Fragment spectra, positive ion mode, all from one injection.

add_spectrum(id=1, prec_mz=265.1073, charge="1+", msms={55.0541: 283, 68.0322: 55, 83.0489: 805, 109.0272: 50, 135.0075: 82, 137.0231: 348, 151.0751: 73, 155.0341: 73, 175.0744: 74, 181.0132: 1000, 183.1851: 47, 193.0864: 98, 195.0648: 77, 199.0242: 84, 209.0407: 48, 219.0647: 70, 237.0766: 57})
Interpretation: Composition C14H17O5+; not identified further. tR 8.7 min.

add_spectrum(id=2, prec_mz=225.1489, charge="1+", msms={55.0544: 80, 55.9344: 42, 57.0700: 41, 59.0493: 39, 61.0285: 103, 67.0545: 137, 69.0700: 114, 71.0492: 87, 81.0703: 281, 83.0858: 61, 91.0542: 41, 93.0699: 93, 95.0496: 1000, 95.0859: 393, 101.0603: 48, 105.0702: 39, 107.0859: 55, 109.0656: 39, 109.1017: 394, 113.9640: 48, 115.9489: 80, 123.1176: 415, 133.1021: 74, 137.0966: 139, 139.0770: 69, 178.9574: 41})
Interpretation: Composition C13H21O3+; not identified further. tR 7.9 min.

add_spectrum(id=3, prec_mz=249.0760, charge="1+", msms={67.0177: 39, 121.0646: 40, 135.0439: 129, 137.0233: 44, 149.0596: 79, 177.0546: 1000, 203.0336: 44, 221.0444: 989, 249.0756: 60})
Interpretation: Composition C13H13O5+; not identified further. Class: Benzopyrans. tR 7.9 min.

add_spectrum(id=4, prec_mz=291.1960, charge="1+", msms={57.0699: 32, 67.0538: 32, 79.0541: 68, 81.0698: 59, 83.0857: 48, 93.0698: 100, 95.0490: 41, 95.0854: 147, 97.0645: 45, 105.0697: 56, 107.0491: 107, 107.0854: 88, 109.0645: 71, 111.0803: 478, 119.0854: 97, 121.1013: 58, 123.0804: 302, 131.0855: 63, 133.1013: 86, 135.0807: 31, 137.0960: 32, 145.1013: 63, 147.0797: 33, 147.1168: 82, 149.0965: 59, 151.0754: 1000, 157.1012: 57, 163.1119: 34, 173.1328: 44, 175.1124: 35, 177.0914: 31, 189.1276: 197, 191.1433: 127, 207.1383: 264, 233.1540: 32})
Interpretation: Composition C18H27O3+; not identified further. tR 8.6 min.

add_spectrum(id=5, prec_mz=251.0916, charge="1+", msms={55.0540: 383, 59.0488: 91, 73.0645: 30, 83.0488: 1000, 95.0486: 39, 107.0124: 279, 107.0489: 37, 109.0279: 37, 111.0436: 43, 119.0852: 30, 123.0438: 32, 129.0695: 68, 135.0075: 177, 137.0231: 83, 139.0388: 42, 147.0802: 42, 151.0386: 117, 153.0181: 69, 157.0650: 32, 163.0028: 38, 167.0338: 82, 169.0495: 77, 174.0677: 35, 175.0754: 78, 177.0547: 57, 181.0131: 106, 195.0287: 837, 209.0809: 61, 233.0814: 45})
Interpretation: Ion C13H15O5+, likely [M+H]+ of C13H14O5; structure open. tR 7.9 min.
Ranked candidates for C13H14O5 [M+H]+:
- Cyclolanceaefolic acid methyl ester, COC(=O)c1cc(O)c2c(c1)C(=O)CC(C)(C)O2 0.14
- lanceaefolic acid methyl ester, COC(=O)c1cc(O)c(O)c(C(=O)C=C(C)C)c1 0.09
- COC(=O)c1cc(O)cc2c1C(=O)CC(C)(C)O2 0.08
- something else 0.69

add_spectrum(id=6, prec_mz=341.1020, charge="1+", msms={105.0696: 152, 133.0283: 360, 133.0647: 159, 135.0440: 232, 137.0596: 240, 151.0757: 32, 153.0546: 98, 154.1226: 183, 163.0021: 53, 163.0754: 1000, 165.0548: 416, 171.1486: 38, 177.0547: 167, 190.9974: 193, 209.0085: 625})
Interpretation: Composition C19H17O6+; not identified further. tR 8.6 min.

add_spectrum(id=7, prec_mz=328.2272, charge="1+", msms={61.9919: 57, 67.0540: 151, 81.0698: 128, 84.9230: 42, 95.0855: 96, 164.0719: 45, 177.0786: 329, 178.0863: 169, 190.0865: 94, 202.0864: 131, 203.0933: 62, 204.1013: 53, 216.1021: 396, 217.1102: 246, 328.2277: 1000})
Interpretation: Ion formula probably C21H30NO2+. tR 8.3 min.

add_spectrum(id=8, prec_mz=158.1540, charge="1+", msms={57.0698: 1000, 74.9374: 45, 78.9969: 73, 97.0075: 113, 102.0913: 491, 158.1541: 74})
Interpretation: Ion C9H20NO+, likely [M+H]+ of C9H19NO; structure open. tR 8.5 min.

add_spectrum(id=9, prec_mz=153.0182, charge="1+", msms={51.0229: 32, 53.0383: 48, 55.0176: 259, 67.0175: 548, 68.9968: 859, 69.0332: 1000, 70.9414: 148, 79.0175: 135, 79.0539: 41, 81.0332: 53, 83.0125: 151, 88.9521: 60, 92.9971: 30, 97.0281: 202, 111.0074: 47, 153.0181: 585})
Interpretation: Composition C7H5O4+; not identified further. tR 8.9 min.

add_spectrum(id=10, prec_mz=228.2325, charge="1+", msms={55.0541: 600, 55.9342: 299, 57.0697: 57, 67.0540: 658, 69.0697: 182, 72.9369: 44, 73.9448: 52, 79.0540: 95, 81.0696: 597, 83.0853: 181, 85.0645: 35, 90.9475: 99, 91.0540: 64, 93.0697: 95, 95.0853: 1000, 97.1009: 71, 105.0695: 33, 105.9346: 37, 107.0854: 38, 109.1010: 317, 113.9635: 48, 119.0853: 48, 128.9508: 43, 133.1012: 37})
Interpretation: Composition C14H30NO+; not identified further. tR 8.3 min.

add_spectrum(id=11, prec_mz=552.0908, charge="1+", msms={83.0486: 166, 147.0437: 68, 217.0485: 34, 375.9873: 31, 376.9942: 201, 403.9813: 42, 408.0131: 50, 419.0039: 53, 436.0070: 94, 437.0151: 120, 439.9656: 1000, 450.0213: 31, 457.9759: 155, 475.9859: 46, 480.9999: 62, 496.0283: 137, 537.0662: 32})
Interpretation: No annotation. tR 8.8 min.

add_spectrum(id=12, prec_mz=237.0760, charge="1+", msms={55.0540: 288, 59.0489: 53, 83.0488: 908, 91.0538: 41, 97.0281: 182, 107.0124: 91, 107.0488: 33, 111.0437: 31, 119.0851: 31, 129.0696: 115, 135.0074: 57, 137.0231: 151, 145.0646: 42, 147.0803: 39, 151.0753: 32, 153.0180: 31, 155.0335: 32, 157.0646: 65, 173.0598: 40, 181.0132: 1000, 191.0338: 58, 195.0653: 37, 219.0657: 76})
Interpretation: Ion C12H13O5+, likely [M+H]+ of C12H12O5; structure open. tR 7.9 min.
Ranked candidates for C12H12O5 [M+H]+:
- cyclolanceaefolic acid, CC1(C)CC(=O)c2cc(C(=O)O)cc(O)c2O1 0.06
- lanceaefolic acid, CC(C)=CC(=O)c1cc(C(=O)O)cc(O)c1O 0.05
- something else 0.89

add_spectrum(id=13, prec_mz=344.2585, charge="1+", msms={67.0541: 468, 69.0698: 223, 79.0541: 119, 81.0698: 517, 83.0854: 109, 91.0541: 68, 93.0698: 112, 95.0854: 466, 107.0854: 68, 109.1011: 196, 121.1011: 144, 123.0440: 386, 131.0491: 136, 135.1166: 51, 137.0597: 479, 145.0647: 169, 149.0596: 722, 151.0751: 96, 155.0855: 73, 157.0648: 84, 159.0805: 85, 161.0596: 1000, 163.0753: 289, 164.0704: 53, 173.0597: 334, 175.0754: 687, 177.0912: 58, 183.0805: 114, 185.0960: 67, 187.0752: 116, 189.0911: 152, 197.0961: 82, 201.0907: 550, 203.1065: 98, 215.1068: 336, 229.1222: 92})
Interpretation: Composition C22H34NO2+; not identified further. tR 8.9 min.

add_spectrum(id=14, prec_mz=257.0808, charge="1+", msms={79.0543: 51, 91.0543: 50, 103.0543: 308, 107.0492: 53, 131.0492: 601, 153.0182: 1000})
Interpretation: C15H12O4, seen as [M+H]+. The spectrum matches Pinocembrin, O=C1CC(c2ccccc2)Oc2cc(O)cc(O)c21 (MSI level 2). Belongs to Phenylpropanoids and polyketides / Flavonoids. tR 8.8 min.

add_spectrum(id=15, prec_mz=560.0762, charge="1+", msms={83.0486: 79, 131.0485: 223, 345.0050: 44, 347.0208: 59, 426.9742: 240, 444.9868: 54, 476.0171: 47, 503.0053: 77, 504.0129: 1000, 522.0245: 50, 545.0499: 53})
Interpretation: Unknown. tR 8.9 min.

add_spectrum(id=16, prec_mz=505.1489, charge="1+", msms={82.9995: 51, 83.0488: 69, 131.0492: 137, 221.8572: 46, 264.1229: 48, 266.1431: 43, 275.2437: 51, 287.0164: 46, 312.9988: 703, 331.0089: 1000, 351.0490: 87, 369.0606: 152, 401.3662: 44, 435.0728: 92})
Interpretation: Ion C19H19F2N10O5+; neutral C19H18F2N10O5, RDBE 15; structure open. tR 8.9 min.

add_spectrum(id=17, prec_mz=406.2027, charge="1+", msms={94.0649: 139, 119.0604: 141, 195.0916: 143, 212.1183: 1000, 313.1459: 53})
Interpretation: Composition C26H24N5+; not identified further. Class: Benzene and substituted derivatives. tR 8.7 min.

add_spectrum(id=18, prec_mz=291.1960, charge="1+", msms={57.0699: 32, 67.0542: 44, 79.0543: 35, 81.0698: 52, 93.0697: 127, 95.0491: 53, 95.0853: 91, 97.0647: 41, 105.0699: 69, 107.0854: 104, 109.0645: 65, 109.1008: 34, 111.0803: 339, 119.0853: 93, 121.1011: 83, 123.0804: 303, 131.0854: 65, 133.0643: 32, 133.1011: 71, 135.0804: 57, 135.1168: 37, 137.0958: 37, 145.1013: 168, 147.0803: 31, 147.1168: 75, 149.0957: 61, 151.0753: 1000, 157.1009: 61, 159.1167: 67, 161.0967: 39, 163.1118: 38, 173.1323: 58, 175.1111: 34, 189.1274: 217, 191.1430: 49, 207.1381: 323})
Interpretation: Composition C18H27O3+; not identified further. tR 8.2 min.

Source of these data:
Organism: Piper
Acquired on: Orbitrap ID-X
Preparation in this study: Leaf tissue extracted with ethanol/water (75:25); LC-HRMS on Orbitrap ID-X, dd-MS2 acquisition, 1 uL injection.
Material: leaf
Method: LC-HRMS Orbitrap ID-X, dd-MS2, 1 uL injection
Extract: ethanol/water 75:25
Title: Piper Plants LC-HRMS Screening
Tags: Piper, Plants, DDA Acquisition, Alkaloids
